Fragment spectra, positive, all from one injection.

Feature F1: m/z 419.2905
ms2 = [(67.0546,32.2,"C5H7+"),(70.0655,63.1,"C4H8N+"),(72.0811,17.7,"C4H10N+"),(79.0545,21.4,"C6H7+"),(81.0701,40.3,"C6H9+"),(93.0699,34.9,"C7H9+"),(95.0856,28.9,"C7H11+"),(107.0856,31.0,"C8H11+"),(109.1012,28.2,"C8H13+"),(112.0757,42.4,"C6H10NO+"),(114.0914,76.5,"C6H12NO+"),(119.0856,19.2,"C9H11+"),(121.1012,38.4),(129.1022,17.0,"C6H13N2O+"),(130.0652,17.7,"C9H8N+"),(131.1180,39.3,"C6H15N2O+"),(147.0805,30.9,"C10H11O+"),(151.0753,17.0,"C9H11O2+"),(163.0755,17.2,"C10H11O2+"),(225.1638,21.2,"C17H21+"),(243.1747,17.2,"C17H23O+"),(249.1387,21.5),(253.1582,37.8),(271.1691,25.6,"C18H23O2+"),(295.1432,20.3),(342.2434,21.1,"C22H32NO2+"),(401.2799,100.0,"C24H37N2O3+"),(419.2870,25.5,"C24H39N2O4+ (precursor)")]
What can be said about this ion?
Ion formula C24H39N2O4+; adduct and structure open. Elutes at 262 s.

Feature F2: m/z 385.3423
ms2 = [(55.0548,2.8),(67.0546,3.3),(69.0702,2.7),(70.0655,3.7),(72.0811,49.0,"C4H10N+"),(73.0651,4.2,"C4H9O+"),(81.0701,6.0,"C6H9+"),(83.0857,2.7),(93.0700,2.2),(95.0856,7.4,"C7H11+"),(98.0601,3.3),(107.0854,2.2),(109.1012,3.7),(121.1012,4.4),(135.1168,3.9),(332.2949,3.6),(350.3057,70.4,"C22H40NO2+"),(351.3089,7.3),(367.3322,100.0,"C22H43N2O2+"),(368.3365,10.7),(385.3428,20.2,"C22H45N2O3+ (precursor)")]
Identity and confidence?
Ion C22H45N2O3+, likely [M+H]+ of C22H44N2O3; structure open. Elutes at 257 s.

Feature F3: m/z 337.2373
ms2 = [(67.0546,22.4,"C5H7+"),(69.0702,32.3,"C5H9+"),(81.0701,67.7,"C6H9+"),(93.0700,55.6,"C7H9+"),(95.0856,85.5,"C7H11+"),(97.1012,27.2,"C7H13+"),(105.0700,30.0,"C8H9+"),(107.0856,80.9,"C8H11+"),(109.1013,44.0,"C8H13+"),(119.0856,46.7,"C9H11+"),(121.1012,65.1),(133.1012,41.9),(135.1168,43.2,"C10H15+"),(145.1013,28.3,"C11H13+"),(147.1169,34.8,"C11H15+"),(149.1326,26.7,"C11H17+"),(159.1169,34.1,"C12H15+"),(161.1326,32.4,"C12H17+"),(163.1118,49.7,"C11H15O+"),(177.1274,28.7,"C12H17O+"),(185.1325,26.1,"C14H17+"),(189.1275,28.6,"C13H17O+"),(203.1431,28.7,"C14H19O+"),(221.1539,28.6,"C14H21O2+"),(283.2049,38.6,"C20H27O+"),(301.2152,100.0,"C20H29O2+"),(319.2259,43.6,"C20H31O3+"),(337.2354,24.8,"C20H33O4+ (precursor)")]
Annotation?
Ion formula C20H33O4+; adduct and structure open. Elutes at 258 s.

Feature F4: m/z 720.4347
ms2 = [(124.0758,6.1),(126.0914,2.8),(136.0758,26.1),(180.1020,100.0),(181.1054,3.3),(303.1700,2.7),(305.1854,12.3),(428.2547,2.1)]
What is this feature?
Unknown. Elutes at 267 s.

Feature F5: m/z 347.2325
ms2 = [(72.0811,1.6,"C4H10N+"),(81.0701,1.3,"C6H9+"),(95.0855,1.7,"C7H11+"),(123.0553,1.5,"C6H7N2O+"),(130.0652,4.7,"C9H8N+"),(136.0632,2.7,"C7H8N2O+•"),(146.0601,1.5,"C9H8NO+"),(149.0711,10.2,"C8H9N2O+"),(150.0550,1.5,"C8H8NO2+"),(158.0600,1.2,"C10H8NO+"),(159.0678,2.2,"C10H9NO+•"),(161.0711,1.9,"C9H9N2O+"),(174.0549,2.3,"C10H8NO2+"),(175.0867,6.4,"C10H11N2O+"),(180.1020,1.0,"C10H14NO2+"),(192.0655,8.6,"C10H10NO3+"),(208.0843,1.7,"C10H12N2O3+•"),(209.0922,2.2,"C10H13N2O3+"),(218.0814,14.5,"C12H12NO3+"),(221.0923,13.5,"C11H13N2O3+"),(230.1902,1.3,"C16H24N+"),(244.2061,2.1,"C17H26N+"),(270.1850,4.0,"C18H24NO+"),(287.2116,6.7,"C18H27N2O+"),(304.2266,1.5,"C19H30NO2+"),(329.2173,1.8),(330.2060,6.0,"C20H28NO3+"),(347.2332,100.0,"C20H31N2O3+ (precursor)")]
Which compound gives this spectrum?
Ion C20H31N2O3+, likely [M+H]+ of C20H30N2O3; structure open. Elutes at 261 s.

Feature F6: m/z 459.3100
ms2 = [(67.0546,21.2,"C5H7+"),(69.0703,22.9,"C5H9+"),(71.0496,17.0),(79.0545,21.1,"C6H7+"),(81.0701,59.9,"C6H9+"),(83.0857,17.5),(85.0650,22.2),(93.0700,37.1,"C7H9+"),(95.0857,49.3,"C7H11+"),(99.0806,22.5),(105.0701,20.7,"C8H9+"),(107.0856,36.5,"C8H11+"),(109.1013,34.3,"C8H13+"),(119.0857,32.4,"C9H11+"),(121.1013,32.1),(125.0962,20.6,"C8H13O+"),(133.1013,33.3),(135.0806,18.1,"C9H11O+"),(135.1169,21.0,"C10H15+"),(145.1013,24.5,"C11H13+"),(147.1170,21.5,"C11H15+"),(149.0963,100.0,"C10H13O+"),(151.0756,23.6),(159.1171,22.3,"C12H15+"),(165.0912,16.6),(173.1323,15.7,"C13H17+"),(180.1020,15.9),(189.1278,15.9)]
Which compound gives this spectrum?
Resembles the [M+H-H2O]+ spectrum of alisol A 24-acetate (CC(=O)OC(C(O)CC(C)C1=C2CC(O)C3C4(C)CCC(=O)C(C)(C)C4CCC3(C)C2(C)CC1)C(C)(C)O, m/z 515.3731); the precursor differs by -C4H8. That gives C28H43O5+. Treat the relationship as a lead only. Elutes at 268 s.

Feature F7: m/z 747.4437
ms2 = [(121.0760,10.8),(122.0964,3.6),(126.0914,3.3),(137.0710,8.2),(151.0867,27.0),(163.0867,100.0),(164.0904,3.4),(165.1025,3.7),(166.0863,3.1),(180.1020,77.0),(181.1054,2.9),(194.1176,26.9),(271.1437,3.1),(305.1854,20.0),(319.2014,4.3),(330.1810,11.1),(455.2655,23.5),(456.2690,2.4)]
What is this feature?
Unknown. Elutes at 258 s.

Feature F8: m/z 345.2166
ms2 = [(81.0701,3.6),(83.0858,2.3),(93.0699,2.4),(95.0856,3.7),(107.0856,2.6),(109.1014,2.3),(121.1013,2.3),(123.0554,2.9),(146.0601,21.8,"C9H8NO+"),(147.0552,25.5,"C8H7N2O+"),(161.0711,7.7,"C9H9N2O+"),(162.0551,4.3,"C9H8NO2+"),(172.0394,6.3,"C10H6NO2+"),(184.0759,3.1),(187.0867,2.4),(201.0656,2.3),(205.0609,7.4,"C10H9N2O3+"),(206.0685,12.1,"C10H10N2O3+•"),(207.0765,7.0,"C10H11N2O3+"),(216.0659,4.8,"C12H10NO3+"),(219.0767,16.7,"C11H11N2O3+"),(284.2005,30.6,"C19H26NO+"),(285.1959,100.0,"C18H25N2O+"),(286.2003,5.9),(299.2107,2.9),(327.2004,3.0),(328.1898,2.8),(345.2173,95.3,"C20H29N2O3+ (precursor)")]
What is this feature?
Ion C20H29N2O3+, likely [M+H]+ of C20H28N2O3; structure open. Elutes at 266 s.

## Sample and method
Organism: Homo sapiens
MS platform: Q Exactive
Clinical group: healthy
Method: C18 positive ESI, Q Exactive
Extract: ethanol-water (9:1)
Material: feces
Data set: Amerindians UrbanizationGradient
